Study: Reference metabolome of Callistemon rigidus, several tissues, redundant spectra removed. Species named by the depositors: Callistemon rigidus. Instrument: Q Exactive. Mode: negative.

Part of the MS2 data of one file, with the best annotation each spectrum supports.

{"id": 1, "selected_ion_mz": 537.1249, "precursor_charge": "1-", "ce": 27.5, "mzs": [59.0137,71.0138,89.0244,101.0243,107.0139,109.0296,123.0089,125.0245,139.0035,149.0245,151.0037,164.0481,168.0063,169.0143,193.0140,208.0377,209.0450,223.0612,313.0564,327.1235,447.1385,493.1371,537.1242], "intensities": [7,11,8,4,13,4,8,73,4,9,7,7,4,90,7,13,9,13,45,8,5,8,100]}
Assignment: C24H25O14-; most likely C24H26O14 as [M-H]-. No structure assigned. Estimated probability 0.98.
Annotated peaks: 59.0137 C2H3O2-; 71.0138 C3H3O2-; 89.0244 C3H5O3-; 101.0243 C4H5O3-; 109.0296 C6H5O2-; 125.0245 C6H5O3-; 149.0245 C8H5O3-; 169.0143 C7H5O5-; 193.0140 C9H5O5-; 208.0377 C10H8O5-•; 209.0450 C10H9O5-; 223.0612 C11H11O5-; 313.0564 C13H13O9-; 327.1235 C19H19O5-; 493.1371 C23H25O12- (loss of CO2); 537.1242 precursor

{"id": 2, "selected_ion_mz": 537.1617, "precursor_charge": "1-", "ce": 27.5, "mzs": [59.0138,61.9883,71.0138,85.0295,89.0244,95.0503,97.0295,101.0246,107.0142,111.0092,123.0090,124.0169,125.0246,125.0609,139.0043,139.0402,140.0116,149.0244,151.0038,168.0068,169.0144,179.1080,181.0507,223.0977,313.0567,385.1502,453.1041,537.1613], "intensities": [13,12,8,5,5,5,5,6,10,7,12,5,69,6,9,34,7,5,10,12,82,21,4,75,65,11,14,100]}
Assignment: Ion formula C25H29O13-; adduct and structure open. Estimated probability 1.00.
Annotated peaks: 59.0138 C2H3O2-; 71.0138 C3H3O2-; 85.0295 C4H5O2-; 89.0244 C3H5O3-; 95.0503 C6H7O-; 97.0295 C5H5O2-; 101.0246 C4H5O3-; 111.0092 C5H3O3-; 125.0246 C6H5O3-; 125.0609 C7H9O2-; 139.0402 C7H7O3-; 149.0244 C8H5O3-; 168.0068 C7H4O5-•; 169.0144 C7H5O5-; 179.1080 C11H15O2-; 181.0507 C9H9O4-; 223.0977 C12H15O4-; 313.0567 C13H13O9-; 385.1502 C18H25O9- (loss of C7H4O4); 453.1041 C20H21O12- (loss of C5H8O); 537.1613 precursor

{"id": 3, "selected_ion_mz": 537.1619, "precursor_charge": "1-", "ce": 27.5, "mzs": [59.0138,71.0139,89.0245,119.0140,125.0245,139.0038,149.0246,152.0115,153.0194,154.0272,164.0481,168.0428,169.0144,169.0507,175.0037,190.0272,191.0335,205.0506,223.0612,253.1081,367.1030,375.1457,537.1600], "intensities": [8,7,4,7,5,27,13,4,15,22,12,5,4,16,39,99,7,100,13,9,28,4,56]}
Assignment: C25H29O13-; most likely C25H30O13 as [M-H]-. No structure assigned. Estimated probability 0.99.
Annotated peaks: 59.0138 C2H3O2-; 71.0139 C3H3O2-; 89.0245 C3H5O3-; 125.0245 C6H5O3-; 149.0246 C8H5O3-; 153.0194 C7H5O4-; 154.0272 C7H6O4-•; 164.0481 C9H8O3-•; 169.0144 C7H5O5-; 169.0507 C8H9O4-; 190.0272 C10H6O4-•; 205.0506 C11H9O4-; 223.0612 C11H11O5-; 253.1081 C13H17O5-; 367.1030 C17H19O9- (loss of C8H10O4); 375.1457 C20H23O7- (loss of C5H6O6); 537.1600 precursor
